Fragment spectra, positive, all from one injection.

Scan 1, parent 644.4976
87.0439 (9, C4H7O2+), 89.0596 (100, C4H9O2+), 131.0703 (3), 133.0859 (61), 175.0968 (1), 177.1124 (15, C8H17O4+), 221.1387 (4), 239.1492 (1), 265.1650 (2), 283.1761 (2), 309.1915 (1), 327.2023 (2), 371.2280 (2), 415.2547 (2), 459.2806 (26, C20H43O11+), 644.4971 (2, C32H70NO11+ precursor)
ID: Ion C32H70NO11+, likely [M+NH4]+ of C32H66O11; structure open. Retention 12.0 min.
Structure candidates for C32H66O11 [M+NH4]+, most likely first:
CCCCCCCCCCCCOCCOCCOCCOCCOCCOCCOCCOCCOCCOCCO, p=37%
CC(C)CC(C)CC(CC(C)C)OCCOCCOCCOCCOCCOCCOCCOCCOCCOCCO, p=6%
CCCCCCCCCCC(C)OCCOCCOCCOCCOCCOCCOCCOCCOCCOCCO (in silico), p=4%
not listed, p=53%

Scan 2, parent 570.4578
87.0440 (5, C4H7O2+), 89.0596 (100, C4H9O2+), 131.0705 (1), 133.0860 (63), 177.1125 (13, C8H17O4+), 195.1228 (1), 221.1389 (3), 239.1494 (2), 265.1647 (1), 283.1759 (4), 327.2019 (4), 371.2279 (41, C16H35O9+), 570.4584 (1, C29H64NO9+ precursor)
ID: Ion C29H64NO9+, likely [M+NH4]+ of C29H60O9; structure open. Retention 11.6 min.
Structure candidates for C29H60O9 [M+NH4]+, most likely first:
CCCCCCCCCCCC(C)OCCOCCOCCOCCOCCOCCOCCOCCO, p=26%
CCCCCCCCCCCCCOCCOCCOCCOCCOCCOCCOCCOCCO, p=14%
CCCCCCCCCCC(CC)OCCOCCOCCOCCOCCOCCOCCOCCO (in silico), p=4%
CCCCCCC(CCCCCC)OCCOCCOCCOCCOCCOCCOCCOCCO (in silico), p=3%
not listed, p=53%

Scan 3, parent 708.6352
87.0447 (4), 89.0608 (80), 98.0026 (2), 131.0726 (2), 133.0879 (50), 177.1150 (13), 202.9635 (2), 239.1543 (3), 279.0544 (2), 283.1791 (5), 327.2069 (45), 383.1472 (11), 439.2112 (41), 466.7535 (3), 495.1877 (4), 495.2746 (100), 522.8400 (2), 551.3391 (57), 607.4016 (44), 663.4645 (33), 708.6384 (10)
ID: No annotation. Retention 11.8 min.

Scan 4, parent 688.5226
87.0439 (10, C4H7O2+), 89.0596 (100, C4H9O2+), 117.0911 (1, C6H13O2+), 131.0703 (3, C6H11O3+), 133.0859 (64), 175.0970 (2, C8H15O4+), 177.1123 (14, C8H17O4+), 221.1386 (4, C10H21O5+), 239.1493 (1, C10H23O6+), 265.1642 (1, C12H25O6+), 283.1754 (2, C12H27O7+), 309.1912 (2, C14H29O7+), 327.2025 (1), 353.2162 (1, C16H33O8+), 371.2278 (1, C16H35O9+), 415.2536 (2, C18H39O10+), 459.2794 (2), 503.3062 (24, C22H47O12+), 688.5220 (3, C34H74NO12+ precursor)
ID: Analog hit: Polidocanol | CCCCCCCCCCCCOCCOCCOCCOCCOCCOCCOCCOCCOCCO | [M+NH4]+ | delta +88.0524 | +C4H8O2. So [M+NH4]+ of C34H70O12. The formula is firmer than the structure. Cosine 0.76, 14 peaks. Retention 11.6 min.

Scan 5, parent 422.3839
71.0032 (4), 77.0600 (4, C3H9O2+), 87.0440 (13, C4H7O2+), 89.0595 (93), 95.0856 (6, C7H11+), 133.0859 (42), 151.0962 (8, C6H15O4+), 163.0965 (10, C7H15O4+), 183.2233 (5), 195.1227 (100, C8H19O5+), 211.2066 (11), 239.1516 (5), 377.2617 (13)
ID: Ion C23H52NO5+, likely [M+NH4]+ of C23H48O5; structure open. Retention 11.7 min.
Structure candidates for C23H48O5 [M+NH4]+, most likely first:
2-[2-[2-(2-pentadecoxyethoxy)ethoxy]ethoxy]ethanol, CCCCCCCCCCCCCCCOCCOCCOCCOCCO, p=48%
not listed, p=52%

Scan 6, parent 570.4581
73.0647 (1), 87.0439 (4, C4H7O2+), 89.0596 (100, C4H9O2+), 107.0701 (1), 131.0703 (1), 133.0859 (63), 177.1123 (14, C8H17O4+), 195.1227 (1), 221.1385 (3), 239.1490 (2), 283.1755 (4), 327.2014 (4, C14H31O8+), 371.2273 (40, C16H35O9+), 570.4579 (1, C29H64NO9+ precursor)
ID: Ion C29H64NO9+, likely [M+NH4]+ of C29H60O9; structure open. Retention 12.0 min.
Structure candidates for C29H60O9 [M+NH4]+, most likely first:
CCCCCCCCCCCC(C)OCCOCCOCCOCCOCCOCCOCCOCCO, p=26%
CCCCCCCCCCCCCOCCOCCOCCOCCOCCOCCOCCOCCO, p=14%
CCCCCCCCCCC(CC)OCCOCCOCCOCCOCCOCCOCCOCCO (in silico), p=4%
CCCCCCC(CCCCCC)OCCOCCOCCOCCOCCOCCOCCOCCO (in silico), p=3%
not listed, p=53%

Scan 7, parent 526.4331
87.0439 (3), 89.0596 (100), 107.0702 (1), 131.0702 (1), 133.0859 (67), 177.1123 (12), 195.1226 (2), 221.1386 (3), 239.1491 (5, C10H23O6+), 283.1757 (5, C12H27O7+), 327.2014 (57, C14H31O8+), 526.4317 (1, C27H60NO8+ precursor)
ID: Ion C27H60NO8+, likely [M+NH4]+ of C27H56O8; structure open. Retention 12.0 min.
Structure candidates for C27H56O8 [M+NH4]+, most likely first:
CCCCCCCCCCCCCOCCOCCOCCOCCOCCOCCOCCO, p=19%
CCCCCCCCCCCC(C)OCCOCCOCCOCCOCCOCCOCCO (in silico), p=10%
not listed, p=71%

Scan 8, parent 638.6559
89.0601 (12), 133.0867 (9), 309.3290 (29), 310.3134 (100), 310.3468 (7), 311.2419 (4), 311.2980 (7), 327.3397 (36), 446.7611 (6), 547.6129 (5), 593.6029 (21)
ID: Not annotated. Retention 11.7 min.

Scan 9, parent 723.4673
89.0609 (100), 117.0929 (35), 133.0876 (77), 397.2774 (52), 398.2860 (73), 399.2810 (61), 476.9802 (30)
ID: No annotation. Retention 11.8 min.

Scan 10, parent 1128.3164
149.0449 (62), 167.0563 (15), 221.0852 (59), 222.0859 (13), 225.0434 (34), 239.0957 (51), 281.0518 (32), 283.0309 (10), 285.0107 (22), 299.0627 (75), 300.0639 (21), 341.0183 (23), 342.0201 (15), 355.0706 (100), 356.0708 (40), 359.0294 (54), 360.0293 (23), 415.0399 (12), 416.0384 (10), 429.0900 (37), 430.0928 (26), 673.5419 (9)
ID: Unknown. Retention 11.8 min.

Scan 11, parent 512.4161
87.0438 (4), 89.0595 (100, C4H9O2+), 90.0629 (16), 133.0857 (64), 134.0892 (18), 151.0959 (1), 177.1120 (10, C8H17O4+), 178.1159 (4), 195.1224 (2), 221.1384 (2), 222.1416 (2), 239.1495 (3), 240.1522 (2), 283.1748 (4, C12H27O7+), 284.1784 (3), 327.2014 (29, C14H31O8+), 328.2049 (33)
ID: Ion C26H58NO8+, likely [M+NH4]+ of C26H54O8; structure open. Retention 11.9 min.
Structure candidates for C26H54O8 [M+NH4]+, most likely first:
Dodecylheptaglycol, CCCCCCCCCCCCOCCOCCOCCOCCOCCOCCOCCO, p=30%
CCCCCCCCCCC(C)OCCOCCOCCOCCOCCOCCOCCO (in silico), p=5%
not listed, p=65%

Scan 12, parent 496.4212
87.0440 (2), 89.0596 (100), 133.0860 (57), 151.0966 (1), 177.1123 (13), 195.1227 (5, C8H19O5+), 197.1897 (1), 239.1491 (5, C10H23O6+), 283.1755 (67, C12H27O7+)
ID: Ion C26H58NO7+, likely [M+NH4]+ of C26H54O7; structure open. Retention 12.1 min.
Structure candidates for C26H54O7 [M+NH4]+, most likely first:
3,6,9,12,15,18-Hexaoxadotriacontan-1-ol, CCCCCCCCCCCCCCOCCOCCOCCOCCOCCOCCO, p=30%
CCCCCCCCCCCCC(C)OCCOCCOCCOCCOCCOCCO (in silico), p=7%
not listed, p=63%

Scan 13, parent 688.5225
87.0439 (10, C4H7O2+), 89.0595 (100, C4H9O2+), 131.0704 (3), 133.0859 (63), 149.0597 (3), 175.0968 (2), 177.1123 (14, C8H17O4+), 221.1387 (4, C10H21O5+), 239.1487 (1), 265.1651 (2), 283.1756 (2), 309.1910 (1), 327.2007 (1), 353.2169 (1), 415.2543 (2), 459.2814 (2), 503.3065 (24, C22H47O12+), 688.5197 (4, C34H74NO12+ precursor)
ID: Ion C34H74NO12+, likely [M+NH4]+ of C34H70O12; structure open. Retention 12.0 min.
Structure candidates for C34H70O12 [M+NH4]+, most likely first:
CCCCCCCCCCCCOCCOCCOCCOCCOCCOCCOCCOCCOCCOCCOCCO, p=36%
CCCCCCCCCCC(C)OCCOCCOCCOCCOCCOCCOCCOCCOCCOCCOCCO (in silico), p=4%
not listed, p=60%

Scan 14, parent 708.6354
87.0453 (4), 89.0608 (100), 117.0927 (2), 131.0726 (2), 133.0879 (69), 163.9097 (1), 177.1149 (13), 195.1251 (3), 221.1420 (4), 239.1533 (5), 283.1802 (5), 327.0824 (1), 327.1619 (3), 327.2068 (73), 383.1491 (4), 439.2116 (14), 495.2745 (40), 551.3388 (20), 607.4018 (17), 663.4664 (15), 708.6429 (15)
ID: Unknown. Retention 11.6 min.

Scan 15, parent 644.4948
87.0439 (8, C4H7O2+), 89.0595 (100, C4H9O2+), 117.0909 (1, C6H13O2+), 131.0703 (3, C6H11O3+), 133.0859 (61), 175.0964 (2, C8H15O4+), 177.1124 (13, C8H17O4+), 221.1387 (3, C10H21O5+), 239.1491 (1, C10H23O6+), 265.1652 (1), 283.1759 (3), 309.1913 (1), 327.2024 (2), 371.2280 (2, C16H35O9+), 415.2546 (2), 459.2805 (25, C20H43O11+), 644.4953 (2, C32H70NO11+ precursor)
ID: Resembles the [M+NH4]+ spectrum of Polidocanol (CCCCCCCCCCCCOCCOCCOCCOCCOCCOCCOCCOCCOCCO, m/z 600.4681); the precursor differs by +C2H4O. Ion C32H70NO11+, neutral C32H66O11. The scaffold is a hypothesis. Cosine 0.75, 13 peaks. Retention 11.8 min.

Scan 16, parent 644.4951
87.0439 (9, C4H7O2+), 89.0596 (100, C4H9O2+), 131.0702 (2), 133.0859 (63), 149.0598 (2), 175.0964 (2), 177.1122 (14, C8H17O4+), 221.1385 (3), 239.1491 (1), 265.1640 (1), 283.1756 (2), 327.2009 (2), 371.2271 (2), 415.2536 (3), 459.2795 (25, C20H43O11+), 644.4942 (2, C32H70NO11+ precursor)
ID: Ion C32H70NO11+, likely [M+NH4]+ of C32H66O11; structure open. Retention 12.1 min.
Structure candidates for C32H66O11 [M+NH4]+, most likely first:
CCCCCCCCCCCCOCCOCCOCCOCCOCCOCCOCCOCCOCCOCCO, p=37%
CC(C)CC(C)CC(CC(C)C)OCCOCCOCCOCCOCCOCCOCCOCCOCCOCCO, p=6%
CCCCCCCCCCC(C)OCCOCCOCCOCCOCCOCCOCCOCCOCCOCCO (in silico), p=4%
not listed, p=53%

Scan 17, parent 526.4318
87.0439 (3), 89.0595 (100), 131.0703 (1), 133.0859 (66), 177.1122 (12), 195.1225 (2), 221.1386 (3), 239.1490 (5, C10H23O6+), 283.1756 (5, C12H27O7+), 327.2013 (56, C14H31O8+)
ID: Ion C27H60NO8+, likely [M+NH4]+ of C27H56O8; structure open. Retention 12.0 min.
Structure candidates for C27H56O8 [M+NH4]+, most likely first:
CCCCCCCCCCCCCOCCOCCOCCOCCOCCOCCOCCO, p=19%
CCCCCCCCCCCC(C)OCCOCCOCCOCCOCCOCCOCCO (in silico), p=10%
not listed, p=71%

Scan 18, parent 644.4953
87.0439 (8, C4H7O2+), 89.0596 (100, C4H9O2+), 117.0909 (1, C6H13O2+), 131.0703 (2, C6H11O3+), 133.0859 (59), 149.0598 (2), 175.0967 (2, C8H15O4+), 177.1124 (13, C8H17O4+), 221.1387 (3, C10H21O5+), 239.1491 (2, C10H23O6+), 265.1646 (1, C12H25O6+), 283.1757 (2, C12H27O7+), 327.2014 (2, C14H31O8+), 371.2268 (2, C16H35O9+), 415.2538 (3, C18H39O10+), 459.2799 (25, C20H43O11+), 644.4925 (2, C32H70NO11+ precursor)
ID: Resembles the [M+NH4]+ spectrum of Polidocanol (CCCCCCCCCCCCOCCOCCOCCOCCOCCOCCOCCOCCOCCO, m/z 600.4681); the precursor differs by +C2H4O. Formula C32H66O11, [M+NH4]+. The formula is firmer than the structure. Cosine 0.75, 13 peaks. Retention 12.0 min.

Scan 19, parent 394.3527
87.0441 (3), 89.0596 (100), 107.0701 (4, C4H11O3+), 133.0860 (44), 151.0965 (9, C6H15O4+), 177.1124 (8), 183.1751 (3), 195.1227 (83, C8H19O5+), 229.8491 (2), 321.1384 (3)
ID: Ion C21H48NO5+, likely [M+NH4]+ of C21H44O5; structure open. Retention 11.8 min.
Structure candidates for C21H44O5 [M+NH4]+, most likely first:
2-[2-[2-(2-tridecoxyethoxy)ethoxy]ethoxy]ethanol, CCCCCCCCCCCCCOCCOCCOCCOCCO, p=13%
2-[2-[2-(2-tridecan-7-yloxyethoxy)ethoxy]ethoxy]ethanol, CCCCCCC(CCCCCC)OCCOCCOCCOCCO, p=6%
CCCCCCCCCCCC(C)OCCOCCOCCOCCO (in silico), p=4%
not listed, p=77%

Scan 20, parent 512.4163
87.0439 (3), 89.0595 (100, C4H9O2+), 131.0702 (1), 133.0858 (66), 177.1122 (12, C8H17O4+), 195.1224 (2), 221.1383 (3), 239.1489 (4, C10H23O6+), 283.1755 (5, C12H27O7+), 327.2012 (50, C14H31O8+)
ID: Ion C26H58NO8+, likely [M+NH4]+ of C26H54O8; structure open. Retention 12.0 min.
Structure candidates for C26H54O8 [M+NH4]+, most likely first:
Dodecylheptaglycol, CCCCCCCCCCCCOCCOCCOCCOCCOCCOCCOCCO, p=30%
CCCCCCCCCCC(C)OCCOCCOCCOCCOCCOCCOCCO (in silico), p=5%
not listed, p=65%

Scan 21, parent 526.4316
87.0439 (3), 89.0596 (100), 131.0702 (1), 133.0859 (67), 177.1123 (12), 195.1227 (1), 221.1387 (3), 239.1492 (4, C10H23O6+), 283.1757 (5, C12H27O7+), 327.2017 (54, C14H31O8+)
ID: Ion C27H60NO8+, likely [M+NH4]+ of C27H56O8; structure open. Retention 11.6 min.
Structure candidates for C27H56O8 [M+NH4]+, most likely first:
CCCCCCCCCCCCCOCCOCCOCCOCCOCCOCCOCCO, p=19%
CCCCCCCCCCCC(C)OCCOCCOCCOCCOCCOCCOCCO (in silico), p=10%
not listed, p=71%

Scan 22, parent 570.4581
73.0647 (1), 87.0440 (4, C4H7O2+), 89.0596 (100, C4H9O2+), 131.0703 (2), 133.0859 (65), 177.1123 (14, C8H17O4+), 195.1227 (1), 221.1386 (3), 239.1493 (2), 283.1757 (5, C12H27O7+), 327.2017 (4, C14H31O8+), 371.2275 (44, C16H35O9+), 570.4580 (1, C29H64NO9+ precursor)
ID: Ion C29H64NO9+, likely [M+NH4]+ of C29H60O9; structure open. Retention 12.0 min.
Structure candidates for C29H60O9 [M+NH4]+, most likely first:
CCCCCCCCCCCC(C)OCCOCCOCCOCCOCCOCCOCCOCCO, p=26%
CCCCCCCCCCCCCOCCOCCOCCOCCOCCOCCOCCOCCO, p=14%
CCCCCCCCCCC(CC)OCCOCCOCCOCCOCCOCCOCCOCCO (in silico), p=4%
CCCCCCC(CCCCCC)OCCOCCOCCOCCOCCOCCOCCOCCO (in silico), p=3%
not listed, p=53%

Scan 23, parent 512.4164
73.0646 (1), 87.0436 (3), 89.0593 (100, C4H9O2+), 90.0627 (16), 131.0702 (1), 133.0856 (56), 134.0890 (16), 177.1119 (9, C8H17O4+), 178.1158 (3), 195.1221 (2), 221.1385 (2), 222.1420 (1), 239.1486 (3), 240.1525 (2), 283.1755 (4), 284.1783 (3), 327.2015 (24, C14H31O8+), 328.2050 (30)
ID: Ion C26H58NO8+, likely [M+NH4]+ of C26H54O8; structure open. Class: Organooxygen compounds. Retention 11.9 min.
Structure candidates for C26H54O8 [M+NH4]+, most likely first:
Dodecylheptaglycol, CCCCCCCCCCCCOCCOCCOCCOCCOCCOCCOCCO, p=30%
CCCCCCCCCCC(C)OCCOCCOCCOCCOCCOCCOCCO (in silico), p=5%
not listed, p=65%

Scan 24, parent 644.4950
87.0439 (8, C4H7O2+), 89.0596 (100, C4H9O2+), 117.0909 (1, C6H13O2+), 131.0703 (2, C6H11O3+), 133.0859 (64), 175.0968 (2, C8H15O4+), 177.1124 (13, C8H17O4+), 221.1387 (4, C10H21O5+), 239.1492 (2, C10H23O6+), 265.1647 (2, C12H25O6+), 283.1760 (2), 309.1913 (1), 327.2018 (1, C14H31O8+), 371.2276 (2, C16H35O9+), 415.2549 (3), 459.2803 (25, C20H43O11+), 644.4954 (2, C32H70NO11+ precursor)
ID: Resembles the [M+NH4]+ spectrum of Polidocanol (CCCCCCCCCCCCOCCOCCOCCOCCOCCOCCOCCOCCOCCO, m/z 600.4681); the precursor differs by +C2H4O. Formula C32H66O11, [M+NH4]+. The scaffold is a hypothesis. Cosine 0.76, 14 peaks. Retention 11.7 min.

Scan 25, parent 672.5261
87.0439 (8, C4H7O2+), 89.0596 (100, C4H9O2+), 117.0911 (1), 131.0703 (3), 133.0859 (63), 175.0971 (2), 177.1124 (13, C8H17O4+), 221.1387 (4), 239.1489 (1), 265.1652 (1), 283.1759 (2), 309.1913 (1), 327.2015 (2), 353.2178 (1), 371.2274 (2), 415.2540 (3), 459.2803 (30, C20H43O11+), 672.5260 (3, C34H74NO11+ precursor)
ID: Ion C34H74NO11+, likely [M+NH4]+ of C34H70O11; structure open. Retention 12.0 min.
Structure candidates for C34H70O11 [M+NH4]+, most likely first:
CCCCCCCCCCCCCCOCCOCCOCCOCCOCCOCCOCCOCCOCCOCCO, p=28%
CCCCCCCCCCCCC(C)OCCOCCOCCOCCOCCOCCOCCOCCOCCOCCO (in silico), p=5%
not listed, p=67%

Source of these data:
Organism: Amycolatopsis japonicum
Acquired on: Orbitrap ID-X
Preparation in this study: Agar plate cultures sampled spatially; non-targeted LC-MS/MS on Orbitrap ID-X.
Setting: agar plate
Title: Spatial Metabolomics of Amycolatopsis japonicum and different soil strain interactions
